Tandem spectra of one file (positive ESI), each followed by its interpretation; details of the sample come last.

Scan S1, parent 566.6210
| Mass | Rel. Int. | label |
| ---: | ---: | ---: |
| 240.2678 | 1 |  |
| 254.2834 | 15 | C17H36N+ |
| 258.2783 | 2 | C16H36NO+ |
| 267.2670 | 1 | C18H35O+ |
| 268.2990 | 2 | C18H38N+ |
| 282.2783 | 1 |  |
| 282.3148 | 9 | C19H40N+ |
| 283.2818 | 1 |  |
| 286.3098 | 1 | C18H40NO+ |
| 296.3302 | 10 | C20H42N+ |
| 300.3253 | 2 | C19H42NO+ |
| 310.3113 | 2 |  |
| 310.3458 | 10 | C21H44N+ |
| 311.3129 | 1 |  |
| 314.3413 | 1 | C20H44NO+ |
| 324.3613 | 8 | C22H46N+ |
| 328.3577 | 1 | C21H46NO+ |
| 338.3769 | 3 | C23H48N+ |
| 352.3925 | 15 | C24H50N+ |
| 356.3873 | 2 | C23H50NO+ |
| 548.6118 | 16 | C38H78N+ (loss of H2O) |
| 549.6158 | 1 |  |
| 566.6222 | 100 | precursor |
Interpretation: Ion C38H80NO+, likely [M+H]+ of C38H79NO; structure open. Estimated probability 0.95. Observed at 69.5 min.

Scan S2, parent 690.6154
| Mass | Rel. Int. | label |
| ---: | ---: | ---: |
| 231.1266 | 6 |  |
| 309.3747 | 6 |  |
| 337.4115 | 7 |  |
| 338.2796 | 7 |  |
| 340.3289 | 12 |  |
| 350.2092 | 9 |  |
| 351.4323 | 19 |  |
| 352.4282 | 8 |  |
| 366.4305 | 17 |  |
| 369.3524 | 97 |  |
| 370.3280 | 7 |  |
| 399.3577 | 6 |  |
| 400.3210 | 8 | C26H42NO2+ |
| 424.6566 | 8 |  |
| 428.4547 | 7 |  |
| 435.5103 | 6 |  |
| 549.6246 | 10 |  |
| 618.7670 | 7 |  |
| 629.8992 | 9 |  |
| 630.6976 | 13 |  |
| 631.6523 | 13 |  |
| 632.6227 | 18 | C46H80+• |
| 634.7731 | 8 |  |
| 645.9515 | 13 |  |
| 646.7691 | 15 |  |
| 648.7680 | 11 |  |
| 655.0314 | 7 |  |
| 655.8295 | 8 |  |
| 658.7725 | 6 |  |
| 659.8752 | 16 |  |
| 660.8929 | 9 |  |
| 661.9655 | 32 |  |
| 662.8812 | 23 |  |
| 671.7773 | 22 |  |
| 672.7206 | 100 |  |
| 673.6932 | 76 |  |
Interpretation: cholesteryl ester; CE 20:4; C47H76O2; [M+NH4]+. Observed at 71.9 min.

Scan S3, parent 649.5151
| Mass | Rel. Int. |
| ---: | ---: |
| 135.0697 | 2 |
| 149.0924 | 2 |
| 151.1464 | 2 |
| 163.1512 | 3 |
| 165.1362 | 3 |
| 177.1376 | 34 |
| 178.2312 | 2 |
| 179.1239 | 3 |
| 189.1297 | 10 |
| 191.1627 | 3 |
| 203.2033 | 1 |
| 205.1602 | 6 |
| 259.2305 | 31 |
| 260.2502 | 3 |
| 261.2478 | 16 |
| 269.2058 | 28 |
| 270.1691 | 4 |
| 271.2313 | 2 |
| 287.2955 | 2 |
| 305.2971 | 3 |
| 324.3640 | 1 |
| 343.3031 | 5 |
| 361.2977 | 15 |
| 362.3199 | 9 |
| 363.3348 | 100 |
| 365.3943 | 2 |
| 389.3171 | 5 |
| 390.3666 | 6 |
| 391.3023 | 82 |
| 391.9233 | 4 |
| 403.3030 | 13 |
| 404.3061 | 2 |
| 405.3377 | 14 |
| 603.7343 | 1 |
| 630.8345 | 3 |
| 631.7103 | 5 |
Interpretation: No annotation. Observed at 72.4 min.

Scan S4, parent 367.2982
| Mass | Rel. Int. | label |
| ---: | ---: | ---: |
| 95.0853 | 14 | C7H11+ |
| 109.1008 | 2 |  |
| 111.1165 | 1 |  |
| 121.0643 | 2 |  |
| 123.1164 | 1 |  |
| 137.1319 | 72 | C10H17+ |
| 159.1164 | 1 |  |
| 187.1113 | 1 |  |
| 231.1737 | 2 |  |
| 243.1734 | 100 | C17H23O+ |
| 257.1890 | 70 | C18H25O+ |
| 271.2046 | 7 | C19H27O+ (loss of C7H12) |
| 283.2048 | 3 |  |
| 285.2199 | 3 |  |
| 297.2200 | 5 | C21H29O+ (loss of C5H10) |
| 311.2358 | 7 | C22H31O+ (loss of C4H8) |
| 324.3608 | 2 |  |
| 367.2984 | 42 | precursor |
Interpretation: Ion formula probably C26H39O+. Estimated probability 0.51. Observed at 70.6 min.

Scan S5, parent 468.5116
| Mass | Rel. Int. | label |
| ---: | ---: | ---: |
| 100.1118 | 1 |  |
| 114.1273 | 1 |  |
| 212.2362 | 1 |  |
| 226.2523 | 1 |  |
| 254.2833 | 2 |  |
| 268.2991 | 2 |  |
| 272.2939 | 29 | C17H38NO+ |
| 282.3145 | 11 | C19H40N+ |
| 300.3246 | 3 |  |
| 324.3612 | 2 |  |
| 338.3768 | 72 | C23H48N+ |
| 339.3845 | 3 |  |
| 340.3925 | 34 | C23H50N+ |
| 356.3875 | 100 | C23H50NO+ |
| 394.4383 | 1 |  |
| 412.4499 | 10 | C27H58NO+ (loss of C4H8) |
| 424.4862 | 4 |  |
| 468.5124 | 53 | precursor |
Interpretation: Ion C31H66NO+, likely [M]+ of C31H66NO; structure open. Likely class: Organonitrogen compounds. Estimated probability 0.74. Observed at 69.5 min.

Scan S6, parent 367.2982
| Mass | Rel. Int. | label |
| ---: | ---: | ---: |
| 95.0853 | 14 | C7H11+ |
| 97.1011 | 1 |  |
| 107.0490 | 4 |  |
| 109.1009 | 3 |  |
| 111.1165 | 2 |  |
| 121.0644 | 6 | C8H9O+ |
| 121.1010 | 1 |  |
| 123.1165 | 3 |  |
| 133.1009 | 1 |  |
| 137.1320 | 92 | C10H17+ |
| 145.1006 | 3 |  |
| 147.1163 | 2 |  |
| 159.1164 | 3 |  |
| 173.1319 | 1 |  |
| 187.1110 | 1 |  |
| 231.1737 | 4 |  |
| 243.1735 | 100 | C17H23O+ |
| 257.1891 | 69 | C18H25O+ |
| 271.2048 | 6 | C19H27O+ (loss of C7H12) |
| 283.2052 | 2 |  |
| 285.2208 | 3 |  |
| 297.2203 | 5 | C21H29O+ (loss of C5H10) |
| 311.2360 | 7 | C22H31O+ (loss of C4H8) |
| 322.3104 | 1 |  |
| 324.3607 | 1 |  |
| 367.2989 | 61 | precursor |
Interpretation: Ion formula probably C26H39O+. Estimated probability 0.51. Observed at 66.5 min.

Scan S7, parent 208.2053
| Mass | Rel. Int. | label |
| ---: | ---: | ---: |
| 138.1279 | 1 | C9H16N+ (loss of C5H10) |
| 166.1584 | 1 | C11H20N+ (loss of C3H6) |
| 206.1895 | 1 |  |
| 208.2052 | 100 | precursor |
Interpretation: The ion is C14H26N+. Estimated probability 1.00. Observed at 86.5 min.
Candidates for C14H25N [M+H]+, with the chance of each: Gephyrotoxin 207a, C=CCCCC1CCC(C)C2CCCN12: 0.10 | C=CCC1CCC(CC)C2CCCCN12: 0.08 | something else: 0.82

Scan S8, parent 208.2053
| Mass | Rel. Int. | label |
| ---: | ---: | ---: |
| 138.1273 | 1 | C9H16N+ (loss of C5H10) |
| 166.1584 | 1 | C11H20N+ (loss of C3H6) |
| 179.1293 | 1 |  |
| 206.1900 | 1 |  |
| 208.2052 | 100 | precursor |
Interpretation: The ion is C14H26N+. Estimated probability 1.00. Observed at 87.6 min.
Candidates for C14H25N [M+H]+, with the chance of each: Gephyrotoxin 207a, C=CCCCC1CCC(C)C2CCCN12: 0.10 | C=CCC1CCC(CC)C2CCCCN12: 0.08 | something else: 0.82

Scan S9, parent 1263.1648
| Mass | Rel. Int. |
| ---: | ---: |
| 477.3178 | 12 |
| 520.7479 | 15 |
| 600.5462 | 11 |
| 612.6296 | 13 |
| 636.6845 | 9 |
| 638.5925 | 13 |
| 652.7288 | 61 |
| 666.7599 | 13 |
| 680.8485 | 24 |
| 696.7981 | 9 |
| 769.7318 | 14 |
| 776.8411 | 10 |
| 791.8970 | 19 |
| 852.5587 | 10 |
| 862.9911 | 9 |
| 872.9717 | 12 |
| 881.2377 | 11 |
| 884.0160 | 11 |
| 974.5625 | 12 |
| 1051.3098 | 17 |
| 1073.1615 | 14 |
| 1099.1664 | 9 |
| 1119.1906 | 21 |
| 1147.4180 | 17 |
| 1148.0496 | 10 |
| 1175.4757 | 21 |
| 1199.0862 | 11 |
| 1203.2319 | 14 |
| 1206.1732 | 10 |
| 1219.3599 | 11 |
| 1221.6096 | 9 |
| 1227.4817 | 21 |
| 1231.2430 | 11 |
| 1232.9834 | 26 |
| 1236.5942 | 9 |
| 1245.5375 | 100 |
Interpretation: Unknown. Observed at 71.9 min.

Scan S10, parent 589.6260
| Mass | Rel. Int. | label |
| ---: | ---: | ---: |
| 95.0853 | 61 | C7H11+ |
| 97.1009 | 51 | C7H13+ |
| 99.0802 | 27 | C6H11O+ |
| 109.1008 | 100 | C8H13+ |
| 111.1165 | 49 | C8H15+ |
| 113.0959 | 8 | C7H13O+ |
| 121.1009 | 6 | C9H13+ |
| 123.1164 | 92 | C9H15+ |
| 125.1320 | 21 | C9H17+ |
| 127.1112 | 8 | C8H15O+ |
| 135.1166 | 6 | C10H15+ |
| 137.1319 | 42 | C10H17+ |
| 141.1266 | 11 | C9H17O+ |
| 151.1476 | 58 | C11H19+ |
| 165.1631 | 28 | C12H21+ |
| 169.1582 | 13 | C11H21O+ |
| 179.1788 | 9 | C13H23+ |
| 183.1739 | 7 | C12H23O+ |
| 193.1947 | 9 | C14H25+ |
| 207.2096 | 7 | C15H27+ |
| 211.2055 | 9 | C14H27O+ |
| 225.2209 | 8 | C15H29O+ |
| 239.2364 | 5 | C16H31O+ |
| 253.2518 | 10 | C17H33O+ |
| 267.2668 | 8 | C18H35O+ |
| 281.2834 | 5 | C19H37O+ |
| 295.2985 | 10 | C20H39O+ |
| 309.3139 | 6 | C21H41O+ |
| 320.3297 | 9 |  |
| 337.3443 | 6 | C23H45O+ |
| 351.3609 | 5 | C24H47O+ |
| 379.3900 | 6 |  |
| 421.4397 | 5 | C29H57O+ |
| 463.4847 | 5 | C32H63O+ |
| 505.5308 | 6 | C35H69O+ (loss of C6H12) |
| 589.6248 | 90 | precursor |
Interpretation: Ion formula probably C41H81O+. Estimated probability 0.52. Observed at 68.7 min.

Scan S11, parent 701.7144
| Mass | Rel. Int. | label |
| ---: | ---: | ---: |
| 93.0696 | 8 | C7H9+ |
| 95.0490 | 7 | C6H7O+ |
| 95.0853 | 67 | C7H11+ |
| 97.1009 | 37 | C7H13+ |
| 107.0853 | 15 | C8H11+ |
| 109.0645 | 14 | C7H9O+ |
| 109.1009 | 100 | C8H13+ |
| 111.0801 | 12 | C7H11O+ |
| 111.1165 | 30 | C8H15+ |
| 113.0594 | 58 | C6H9O2+ |
| 121.1009 | 25 | C9H13+ |
| 123.0801 | 24 | C8H11O+ |
| 123.1164 | 85 | C9H15+ |
| 125.0958 | 7 | C8H13O+ |
| 125.1322 | 11 | C9H17+ |
| 127.0749 | 15 | C7H11O2+ |
| 133.1006 | 8 | C10H13+ |
| 135.1164 | 16 | C10H15+ |
| 137.0956 | 30 | C9H13O+ |
| 137.1320 | 56 | C10H17+ |
| 141.0907 | 11 | C8H13O2+ |
| 149.1320 | 14 | C11H17+ |
| 151.1112 | 19 | C10H15O+ |
| 151.1476 | 42 | C11H19+ |
| 155.1060 | 24 | C9H15O2+ |
| 161.1319 | 10 | C12H17+ |
| 163.1476 | 10 | C12H19+ |
| 165.1267 | 15 | C11H17O+ |
| 165.1632 | 17 | C12H21+ |
| 169.1217 | 8 | C10H17O2+ |
| 179.1425 | 14 | C12H19O+ |
| 179.1791 | 10 | C13H23+ |
| 184.0729 | 7 |  |
| 193.1582 | 10 | C13H21O+ |
| 193.1942 | 7 | C14H25+ |
| 683.7156 | 8 |  |
Interpretation: Formula only (level 4): ion C48H93O2+; adduct uncertain. Observed at 68.8 min.

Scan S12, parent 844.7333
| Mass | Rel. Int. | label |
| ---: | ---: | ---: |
| 93.0698 | 4 | C7H9+ |
| 95.0854 | 15 | C7H11+ |
| 97.1010 | 5 | C7H13+ |
| 107.0854 | 4 |  |
| 109.1009 | 10 | C8H13+ |
| 111.0802 | 2 |  |
| 111.1165 | 4 |  |
| 119.0851 | 2 |  |
| 121.1009 | 9 | C9H13+ |
| 123.1165 | 8 | C9H15+ |
| 124.9993 | 3 |  |
| 133.1008 | 3 |  |
| 135.1164 | 9 | C10H15+ |
| 137.1320 | 5 | C10H17+ |
| 147.1165 | 2 |  |
| 149.1321 | 4 | C11H17+ |
| 161.1319 | 2 |  |
| 163.1476 | 3 |  |
| 184.0728 | 100 |  |
| 185.0766 | 5 |  |
| 211.2049 | 2 |  |
| 219.2102 | 3 |  |
| 237.2205 | 6 | C16H29O+ |
| 261.2209 | 3 |  |
| 263.2363 | 4 | C18H31O+ |
| 265.2517 | 2 |  |
| 311.2574 | 3 |  |
| 521.4549 | 4 | C33H61O4+ |
| 545.4550 | 10 | C35H61O4+ |
| 547.4709 | 23 | C35H63O4+ |
| 549.4860 | 10 | C35H65O4+ |
| 571.4701 | 7 | C37H63O4+ |
| 573.4862 | 29 | C37H65O4+ |
| 575.5015 | 9 | C37H67O4+ |
| 599.5020 | 12 | C39H67O4+ |
| 826.8567 | 2 |  |
Interpretation: triacylglycerol; TG 50:4; C53H94O6; [M+NH4]+. Observed at 68.7 min.

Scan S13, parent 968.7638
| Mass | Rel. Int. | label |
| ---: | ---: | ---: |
| 95.0853 | 36 | C7H11+ |
| 97.1009 | 8 | C7H13+ |
| 109.1007 | 32 | C8H13+ |
| 111.1165 | 22 | C8H15+ |
| 121.1009 | 6 | C9H13+ |
| 123.1164 | 27 | C9H15+ |
| 125.1317 | 14 | C9H17+ |
| 131.0854 | 6 | C10H11+ |
| 133.1007 | 8 | C10H13+ |
| 135.1166 | 14 | C10H15+ |
| 137.1320 | 27 | C10H17+ |
| 147.1154 | 4 |  |
| 149.1320 | 15 | C11H17+ |
| 151.1476 | 25 | C11H19+ |
| 163.1476 | 12 | C12H19+ |
| 165.1631 | 30 | C12H21+ |
| 173.1318 | 100 | C13H17+ |
| 177.1632 | 28 | C13H21+ |
| 179.1787 | 22 | C13H23+ |
| 185.1313 | 5 | C14H17+ |
| 189.1623 | 8 | C14H21+ |
| 191.1786 | 10 | C14H23+ |
| 205.1943 | 36 | C15H25+ |
| 215.1808 | 3 |  |
| 255.2098 | 56 | C19H27+ |
| 257.2259 | 5 | C19H29+ |
| 259.2412 | 20 | C19H31+ |
| 261.2565 | 95 | C19H33+ |
| 357.2411 | 16 | C23H33O3+ |
| 363.2874 | 18 | C23H39O3+ |
| 645.4855 | 76 | C43H65O4+ |
| 647.4982 | 7 |  |
| 649.5193 | 6 | C43H69O4+ |
| 651.5333 | 25 | C43H71O4+ |
| 667.5642 | 6 | C44H75O4+ |
| 669.5821 | 5 |  |
Interpretation: Ion C63H102NO6+, likely [M+NH4]+ of C63H98O6; structure open. Likely class: Prenol lipids. Estimated probability 0.98. Observed at 71.6 min.

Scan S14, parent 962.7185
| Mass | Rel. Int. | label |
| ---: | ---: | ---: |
| 95.0853 | 4 | C7H11+ |
| 109.1008 | 5 | C8H13+ |
| 111.1166 | 2 |  |
| 123.1164 | 4 |  |
| 125.1320 | 2 |  |
| 131.0850 | 4 |  |
| 135.1163 | 2 |  |
| 137.1319 | 4 | C10H17+ |
| 149.1318 | 3 |  |
| 151.1475 | 5 | C11H19+ |
| 159.1162 | 2 |  |
| 163.1477 | 2 |  |
| 165.1631 | 5 | C12H21+ |
| 173.1318 | 100 | C13H17+ |
| 177.1629 | 2 |  |
| 179.1788 | 4 |  |
| 185.1317 | 5 | C14H17+ |
| 191.1787 | 2 |  |
| 205.1944 | 7 | C15H25+ |
| 255.2098 | 29 | C19H27+ |
| 261.2566 | 14 | C19H33+ |
| 357.2408 | 13 | C23H33O3+ |
| 639.4384 | 15 | C43H59O4+ |
| 645.4855 | 19 | C43H65O4+ |
| 778.7614 | 1 |  |
Interpretation: Ion C63H96NO6+, likely [M+NH4]+ of C63H92O6; structure open. Likely class: Prenol lipids. Estimated probability 0.96. Observed at 69.2 min.
Candidates for C63H92O6 [M+NH4]+, with the chance of each: CC(C)c1ccc2c(c1)CCC1C(C)(C(=O)OCC(COC(=O)C3(C)CCCC4(C)C5CCC(C(C)C)CC5CCC34)OC(=O)C3(C)CCCC4(C)c5ccc(C(C)C)cc5CCC34)CCCC21C (in silico): 0.18 | something else: 0.82

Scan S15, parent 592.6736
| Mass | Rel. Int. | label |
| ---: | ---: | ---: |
| 284.3305 | 3 | C19H42N+ |
| 312.3611 | 1 | C21H46N+ |
| 340.3928 | 2 | C23H50N+ |
| 592.6730 | 100 | precursor |
Interpretation: The ion is C41H86N+. Estimated probability 0.98. Observed at 74.2 min.
Candidates for C41H85N [M+H]+, with the chance of each: N-methyl-N-octadecyl-4-octyltetradecan-1-amine, CCCCCCCCCCCCCCCCCCN(C)CCCC(CCCCCCCC)CCCCCCCCCC: 0.07 | N-methyl-N-octadecyldocosan-1-amine, CCCCCCCCCCCCCCCCCCCCCCN(C)CCCCCCCCCCCCCCCCCC: 0.05 | something else: 0.88

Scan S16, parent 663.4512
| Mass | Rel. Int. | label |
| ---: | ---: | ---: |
| 95.0853 | 24 | C7H11+ |
| 97.1008 | 14 | C7H13+ |
| 109.1008 | 21 | C8H13+ |
| 110.1040 | 3 |  |
| 111.1167 | 8 | C8H15+ |
| 121.1009 | 5 | C9H13+ |
| 123.1162 | 14 | C9H15+ |
| 124.1109 | 3 |  |
| 135.1163 | 6 | C10H15+ |
| 137.1315 | 5 | C10H17+ |
| 141.1384 | 3 |  |
| 155.1176 | 5 |  |
| 177.1636 | 3 |  |
| 263.1016 | 5 |  |
| 264.1062 | 3 |  |
| 266.2835 | 4 |  |
| 268.2995 | 3 |  |
| 284.2933 | 11 |  |
| 312.3221 | 3 |  |
| 322.3463 | 4 |  |
| 350.3777 | 8 |  |
| 352.3899 | 7 |  |
| 368.3851 | 7 |  |
| 383.1343 | 4 |  |
| 396.4177 | 7 |  |
| 401.2264 | 4 |  |
| 439.2021 | 15 | C26H32O4P+ |
| 495.2639 | 62 | C30H40O4P+ |
| 551.3269 | 100 | C34H48O4P+ |
| 607.3895 | 26 | C38H56O4P+ (loss of C4H8) |
| 616.6285 | 3 |  |
| 620.6749 | 3 |  |
| 634.6899 | 4 |  |
| 644.6613 | 7 |  |
| 644.7152 | 4 |  |
| 645.6658 | 4 |  |
Interpretation: Ion C42H64O4P+, likely [M+H]+ of C42H63O4P; structure open. Estimated probability 0.93. Observed at 67.4 min.
Candidates for C42H63O4P [M+H]+, with the chance of each: Tris(2,4-di-tert-butylphenyl)phosphate, CC(C)(C)c1ccc(OP(=O)(Oc2ccc(C(C)(C)C)cc2C(C)(C)C)Oc2ccc(C(C)(C)C)cc2C(C)(C)C)c(C(C)(C)C)c1: 0.11 | something else: 0.89

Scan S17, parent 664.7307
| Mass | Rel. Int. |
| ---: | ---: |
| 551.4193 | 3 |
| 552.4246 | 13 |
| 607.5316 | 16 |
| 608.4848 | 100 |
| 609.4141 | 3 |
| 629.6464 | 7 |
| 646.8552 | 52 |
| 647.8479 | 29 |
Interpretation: Unassigned. Observed at 80.1 min.

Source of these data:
Organism or sample type: Homo sapiens
Instrument: LTQ Orbitrap Velos
Time: 0 h
Treatment: icMERS-CoV infection
Material: primary lung fibroblasts
Method: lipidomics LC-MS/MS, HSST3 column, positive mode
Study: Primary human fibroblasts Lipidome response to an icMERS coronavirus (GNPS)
